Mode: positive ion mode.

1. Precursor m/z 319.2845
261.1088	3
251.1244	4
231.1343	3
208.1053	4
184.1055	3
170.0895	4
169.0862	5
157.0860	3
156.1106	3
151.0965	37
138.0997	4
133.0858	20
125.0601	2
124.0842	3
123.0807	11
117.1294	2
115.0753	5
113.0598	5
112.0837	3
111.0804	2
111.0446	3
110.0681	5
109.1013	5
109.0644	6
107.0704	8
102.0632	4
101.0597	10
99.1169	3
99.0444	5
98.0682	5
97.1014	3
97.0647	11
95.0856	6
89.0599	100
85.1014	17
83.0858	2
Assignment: Likely formula C18H38O4 ([M+H]+, ion C18H39O4+). Likely class: Organooxygen compounds. It comes off at 656 s.
Possible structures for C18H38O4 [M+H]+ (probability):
  Triethylene Glycol Monododecyl Ether, CCCCCCCCCCCCOCCOCCOCCO 30%
  other 70%
Peak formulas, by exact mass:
  151.0965: C6H15O4+ (C12H24 lost)
  115.0753: C6H11O2+
  113.0598: C6H9O2+
  109.1013: C8H13+
  109.0644: C7H9O+
  107.0704: C4H11O3+
  101.0597: C5H9O2+
  99.0444: C5H7O2+
  97.0647: C6H9O+
  95.0856: C7H11+
  85.1014: C6H13+

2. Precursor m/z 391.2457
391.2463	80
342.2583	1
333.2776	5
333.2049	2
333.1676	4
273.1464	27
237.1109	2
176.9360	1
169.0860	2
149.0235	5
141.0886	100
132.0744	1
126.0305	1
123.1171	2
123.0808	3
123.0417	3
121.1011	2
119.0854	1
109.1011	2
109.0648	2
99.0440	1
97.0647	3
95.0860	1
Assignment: Likely formula C21H36O5 ([M+Na]+, ion C21H36NaO5+). It comes off at 664 s.
Peak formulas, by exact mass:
  391.2463: C21H36NaO5+ (precursor)
  333.1676: C17H26NaO5+ (C4H10 lost)
  273.1464: C15H22NaO3+ (C6H14O2 lost)
  149.0235: C8H5O3+
  141.0886: C6H14NaO2+

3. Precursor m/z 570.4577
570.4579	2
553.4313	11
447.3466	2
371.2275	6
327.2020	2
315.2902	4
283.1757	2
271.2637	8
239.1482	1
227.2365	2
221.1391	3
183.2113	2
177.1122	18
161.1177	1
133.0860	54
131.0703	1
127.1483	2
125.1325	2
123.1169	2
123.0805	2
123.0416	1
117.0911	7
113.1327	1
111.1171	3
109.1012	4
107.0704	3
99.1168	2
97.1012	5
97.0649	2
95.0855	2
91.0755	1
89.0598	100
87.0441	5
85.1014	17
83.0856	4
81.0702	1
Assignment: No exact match. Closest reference: Polidocanol, CCCCCCCCCCCCOCCOCCOCCOCCOCCOCCOCCOCCOCCO ([M+NH4]+ 600.4681), shifted by -30.0106 (-CH2O). Formula C29H60O9, [M+NH4]+. The scaffold is a hypothesis. It comes off at 665 s.
Peak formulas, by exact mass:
  570.4579: C29H64NO9+ (precursor)
  553.4313: C29H61O9+ (NH3 lost)
  371.2275: C16H35O9+ (C13H29N lost)
  327.2020: C14H31O8+
  283.1757: C12H27O7+
  271.2637: C17H35O2+
  239.1482: C10H23O6+
  227.2365: C15H31O+
  221.1391: C10H21O5+
  183.2113: C13H27+
  177.1122: C8H17O4+
  161.1177: C8H17O3+
  133.0860: C6H13O3+
  131.0703: C6H11O3+
  127.1483: C9H19+
  125.1325: C9H17+
  117.0911: C6H13O2+
  113.1327: C8H17+
  111.1171: C8H15+
  107.0704: C4H11O3+
  99.1168: C7H15+
  97.1012: C7H13+
  91.0755: C4H11O2+
  89.0598: C4H9O2+
  87.0441: C4H7O2+
  85.1014: C6H13+
  83.0856: C6H11+

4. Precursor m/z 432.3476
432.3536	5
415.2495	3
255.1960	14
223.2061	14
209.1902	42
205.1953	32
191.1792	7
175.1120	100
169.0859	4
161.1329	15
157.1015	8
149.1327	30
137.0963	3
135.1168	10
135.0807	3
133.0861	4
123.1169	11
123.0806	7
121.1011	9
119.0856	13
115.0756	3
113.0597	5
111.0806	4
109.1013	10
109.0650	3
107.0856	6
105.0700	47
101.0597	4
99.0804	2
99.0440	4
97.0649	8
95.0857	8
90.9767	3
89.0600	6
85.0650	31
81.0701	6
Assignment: Composition C27H46NO3+; not identified further. It comes off at 690 s.
Peak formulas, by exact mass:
  255.1960: C15H27O3+ (C12H19N lost)
  223.2061: C15H27O+
  209.1902: C14H25O+
  205.1953: C15H25+
  191.1792: C14H23+
  175.1120: C12H15O+
  161.1329: C12H17+
  157.1015: C12H13+
  149.1327: C11H17+
  135.1168: C10H15+
  123.1169: C9H15+
  121.1011: C9H13+
  119.0856: C9H11+
  113.0597: C6H9O2+
  111.0806: C7H11O+
  109.1013: C8H13+
  107.0856: C8H11+
  105.0700: C8H9+
  101.0597: C5H9O2+
  99.0440: C5H7O2+
  97.0649: C6H9O+
  95.0857: C7H11+
  85.0650: C5H9O+
  81.0701: C6H9+

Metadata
Organism listed for the study: Coral
Acquired on: Q Exactive
Title: Coral Organelles
